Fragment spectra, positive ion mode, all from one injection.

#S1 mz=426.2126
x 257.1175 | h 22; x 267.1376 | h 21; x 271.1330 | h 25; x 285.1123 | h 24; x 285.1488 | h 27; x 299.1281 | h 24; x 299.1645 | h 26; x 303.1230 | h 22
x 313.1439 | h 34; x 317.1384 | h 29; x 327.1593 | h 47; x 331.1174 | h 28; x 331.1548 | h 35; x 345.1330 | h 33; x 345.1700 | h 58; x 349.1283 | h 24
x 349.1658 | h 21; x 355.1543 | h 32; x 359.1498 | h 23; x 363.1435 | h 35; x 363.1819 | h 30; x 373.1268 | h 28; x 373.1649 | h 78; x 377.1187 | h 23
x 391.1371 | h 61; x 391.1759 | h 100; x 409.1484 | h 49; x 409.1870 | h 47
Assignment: Ion C21H32NO8+, likely [M+NH4]+ of C21H28O8; structure open. Eluted at 5.6 min.
Peak formulas, by exact mass: 267.1376 C18H19O2+ | 285.1488 C18H21O3+ | 299.1281 C18H19O4+ | 299.1645 C19H23O3+ | 313.1439 C19H21O4+ | 317.1384 C18H21O5+ | 327.1593 C20H23O4+ | 331.1174 C18H19O6+ | 331.1548 C19H23O5+ | 345.1330 C19H21O6+ | 345.1700 C20H25O5+ | 349.1283 C18H21O7+ | 349.1658 C19H25O6+ | 355.1543 C21H23O5+ | 359.1498 C20H23O6+ | 363.1435 C19H23O7+ | 373.1649 C21H25O6+ | 391.1759 C21H27O7+ | 409.1870 C21H29O8+

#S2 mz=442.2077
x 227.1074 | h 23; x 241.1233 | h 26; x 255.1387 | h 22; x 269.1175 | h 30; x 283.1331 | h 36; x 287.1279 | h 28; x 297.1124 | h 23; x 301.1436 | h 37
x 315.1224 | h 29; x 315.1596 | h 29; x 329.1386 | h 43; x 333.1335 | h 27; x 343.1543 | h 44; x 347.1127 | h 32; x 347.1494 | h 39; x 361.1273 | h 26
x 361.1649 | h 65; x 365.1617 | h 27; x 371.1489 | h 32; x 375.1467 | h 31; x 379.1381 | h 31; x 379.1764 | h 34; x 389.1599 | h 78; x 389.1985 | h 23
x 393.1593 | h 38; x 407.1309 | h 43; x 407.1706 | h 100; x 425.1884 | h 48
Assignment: Ion C21H32NO9+, likely [M+NH4]+ of C21H28O9; structure open. Eluted at 5.6 min.
Peak formulas, by exact mass: 227.1074 C15H15O2+ | 241.1233 C16H17O2+ | 283.1331 C18H19O3+ | 297.1124 C18H17O4+ | 301.1436 C18H21O4+ | 315.1224 C18H19O5+ | 315.1596 C19H23O4+ | 329.1386 C19H21O5+ | 333.1335 C18H21O6+ | 343.1543 C20H23O5+ | 347.1127 C18H19O7+ | 347.1494 C19H23O6+ | 361.1649 C20H25O6+ | 371.1489 C21H23O6+ | 379.1381 C19H23O8+ | 379.1764 C20H27O7+ | 389.1599 C21H25O7+ | 407.1706 C21H27O8+

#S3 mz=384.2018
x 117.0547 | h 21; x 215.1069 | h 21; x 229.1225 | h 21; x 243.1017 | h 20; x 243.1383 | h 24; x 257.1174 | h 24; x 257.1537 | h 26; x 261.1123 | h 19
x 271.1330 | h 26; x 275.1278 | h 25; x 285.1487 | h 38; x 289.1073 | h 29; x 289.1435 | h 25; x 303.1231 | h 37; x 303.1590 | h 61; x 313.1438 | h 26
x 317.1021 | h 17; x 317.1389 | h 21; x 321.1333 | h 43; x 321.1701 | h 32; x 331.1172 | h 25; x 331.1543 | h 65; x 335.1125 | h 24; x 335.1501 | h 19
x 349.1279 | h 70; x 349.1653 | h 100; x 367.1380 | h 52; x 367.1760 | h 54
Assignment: Ion C19H30NO7+, likely [M+NH4]+ of C19H26O7; structure open. Eluted at 5.6 min.
Peak formulas, by exact mass: 117.0547 C5H9O3+ | 243.1383 C16H19O2+ | 257.1174 C16H17O3+ | 257.1537 C17H21O2+ | 271.1330 C17H19O3+ | 275.1278 C16H19O4+ | 285.1487 C18H21O3+ | 289.1073 C16H17O5+ | 289.1435 C17H21O4+ | 303.1231 C17H19O5+ | 303.1590 C18H23O4+ | 313.1438 C19H21O4+ | 317.1389 C18H21O5+ | 321.1333 C17H21O6+ | 321.1701 C18H25O5+ | 331.1543 C19H23O5+ | 335.1501 C18H23O6+ | 349.1653 C19H25O6+ | 367.1760 C19H27O7+

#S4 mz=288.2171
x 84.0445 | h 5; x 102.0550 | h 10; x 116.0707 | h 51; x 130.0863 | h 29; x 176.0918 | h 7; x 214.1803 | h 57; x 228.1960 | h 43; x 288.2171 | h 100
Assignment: Ion formula C15H30NO4+; adduct and structure open. Eluted at 5.6 min.
Peak formulas, by exact mass: 84.0445 C4H6NO+ | 102.0550 C4H8NO2+ | 116.0707 C5H10NO2+ | 130.0863 C6H12NO2+ | 176.0918 C7H14NO4+ | 214.1803 C12H24NO2+ | 228.1960 C13H26NO2+ | 288.2171 precursor

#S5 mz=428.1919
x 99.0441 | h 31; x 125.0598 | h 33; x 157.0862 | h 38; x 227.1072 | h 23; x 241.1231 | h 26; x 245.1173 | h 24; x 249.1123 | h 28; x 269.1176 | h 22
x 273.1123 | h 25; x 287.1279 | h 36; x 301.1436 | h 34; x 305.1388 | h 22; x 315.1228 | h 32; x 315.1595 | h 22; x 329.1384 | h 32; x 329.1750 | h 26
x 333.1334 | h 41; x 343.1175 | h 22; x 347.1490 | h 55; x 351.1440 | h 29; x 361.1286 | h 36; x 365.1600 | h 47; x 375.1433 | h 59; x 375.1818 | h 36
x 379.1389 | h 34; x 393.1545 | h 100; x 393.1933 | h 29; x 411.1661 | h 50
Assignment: Ion formula C20H30NO9+; adduct and structure open. Eluted at 5.6 min.
Peak formulas, by exact mass: 99.0441 C5H7O2+ | 125.0598 C7H9O2+ | 157.0862 C8H13O3+ | 227.1072 C15H15O2+ | 245.1173 C15H17O3+ | 249.1123 C14H17O4+ | 269.1176 C17H17O3+ | 287.1279 C17H19O4+ | 301.1436 C18H21O4+ | 305.1388 C17H21O5+ | 315.1228 C18H19O5+ | 315.1595 C19H23O4+ | 329.1384 C19H21O5+ | 333.1334 C18H21O6+ | 343.1175 C19H19O6+ | 347.1490 C19H23O6+ | 351.1440 C18H23O7+ | 361.1286 C19H21O7+ | 365.1600 C19H25O7+ | 375.1433 C20H23O7+ | 379.1389 C19H23O8+ | 393.1545 C20H25O8+ | 411.1661 C20H27O9+

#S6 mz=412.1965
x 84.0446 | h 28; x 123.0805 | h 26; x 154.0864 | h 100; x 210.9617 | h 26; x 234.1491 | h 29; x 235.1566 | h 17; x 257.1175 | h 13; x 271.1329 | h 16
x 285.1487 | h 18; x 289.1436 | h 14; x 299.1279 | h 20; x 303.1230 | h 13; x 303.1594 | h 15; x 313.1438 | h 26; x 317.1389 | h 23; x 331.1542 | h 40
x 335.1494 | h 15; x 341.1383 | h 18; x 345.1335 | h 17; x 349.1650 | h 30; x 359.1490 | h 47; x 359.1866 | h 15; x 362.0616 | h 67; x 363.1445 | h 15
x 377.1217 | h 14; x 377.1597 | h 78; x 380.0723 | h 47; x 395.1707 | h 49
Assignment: Ion formula C20H30NO8+; adduct and structure open. Eluted at 5.6 min.
Peak formulas, by exact mass: 123.0805 C8H11O+ | 154.0864 C8H12NO2+ | 234.1491 C14H20NO2+ | 235.1566 C14H21NO2+• | 271.1329 C17H19O3+ | 285.1487 C18H21O3+ | 289.1436 C17H21O4+ | 299.1279 C18H19O4+ | 303.1230 C17H19O5+ | 303.1594 C18H23O4+ | 313.1438 C19H21O4+ | 317.1389 C18H21O5+ | 331.1542 C19H23O5+ | 335.1494 C18H23O6+ | 341.1383 C20H21O5+ | 345.1335 C19H21O6+ | 349.1650 C19H25O6+ | 359.1490 C20H23O6+ | 363.1445 C19H23O7+ | 377.1597 C20H25O7+ | 395.1707 C20H27O8+

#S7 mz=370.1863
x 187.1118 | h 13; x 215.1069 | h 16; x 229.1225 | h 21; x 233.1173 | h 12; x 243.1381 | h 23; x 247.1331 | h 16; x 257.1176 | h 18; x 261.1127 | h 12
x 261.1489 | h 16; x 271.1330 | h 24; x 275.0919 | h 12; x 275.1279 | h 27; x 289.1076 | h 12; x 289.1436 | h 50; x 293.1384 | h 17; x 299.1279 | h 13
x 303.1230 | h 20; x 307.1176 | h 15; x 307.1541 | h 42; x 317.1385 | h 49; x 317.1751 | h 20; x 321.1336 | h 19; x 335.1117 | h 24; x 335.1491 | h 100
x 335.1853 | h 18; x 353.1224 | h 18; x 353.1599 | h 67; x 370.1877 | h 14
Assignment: Ion C18H28NO7+, likely [M+NH4]+ of C18H24O7; structure open. Eluted at 5.6 min.
Peak formulas, by exact mass: 187.1118 C13H15O+ | 229.1225 C15H17O2+ | 233.1173 C14H17O3+ | 243.1381 C16H19O2+ | 247.1331 C15H19O3+ | 257.1176 C16H17O3+ | 261.1127 C15H17O4+ | 261.1489 C16H21O3+ | 271.1330 C17H19O3+ | 275.0919 C15H15O5+ | 275.1279 C16H19O4+ | 289.1076 C16H17O5+ | 289.1436 C17H21O4+ | 293.1384 C16H21O5+ | 299.1279 C18H19O4+ | 303.1230 C17H19O5+ | 307.1176 C16H19O6+ | 307.1541 C17H23O5+ | 317.1385 C18H21O5+ | 321.1336 C17H21O6+ | 335.1491 C18H23O6+ | 353.1599 C18H25O7+ | 370.1877 precursor

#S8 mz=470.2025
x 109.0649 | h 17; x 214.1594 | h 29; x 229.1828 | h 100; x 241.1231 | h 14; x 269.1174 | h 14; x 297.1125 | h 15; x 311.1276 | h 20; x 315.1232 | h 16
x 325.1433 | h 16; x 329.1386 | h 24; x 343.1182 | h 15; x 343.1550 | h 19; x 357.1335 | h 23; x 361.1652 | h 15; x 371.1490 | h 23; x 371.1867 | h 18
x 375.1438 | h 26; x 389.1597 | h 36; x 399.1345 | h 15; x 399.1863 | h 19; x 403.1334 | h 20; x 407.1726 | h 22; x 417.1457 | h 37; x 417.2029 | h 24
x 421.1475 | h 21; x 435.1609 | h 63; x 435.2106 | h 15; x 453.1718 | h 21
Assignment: Ion formula C22H32NO10+; adduct and structure open. Eluted at 5.6 min.
Peak formulas, by exact mass: 109.0649 C7H9O+ | 214.1594 C15H20N+ | 229.1828 C16H23N+• | 241.1231 C16H17O2+ | 311.1276 C19H19O4+ | 325.1433 C20H21O4+ | 329.1386 C19H21O5+ | 343.1182 C19H19O6+ | 343.1550 C20H23O5+ | 357.1335 C20H21O6+ | 361.1652 C20H25O6+ | 371.1490 C21H23O6+ | 375.1438 C20H23O7+ | 389.1597 C21H25O7+

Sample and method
Source given for the study: Ocean Environmental Samples
MS platform: Q Exactive
Method: Q Exactive LC-MS
Study: 220420 PlumesBlooms EnvMetabOrbi
Repository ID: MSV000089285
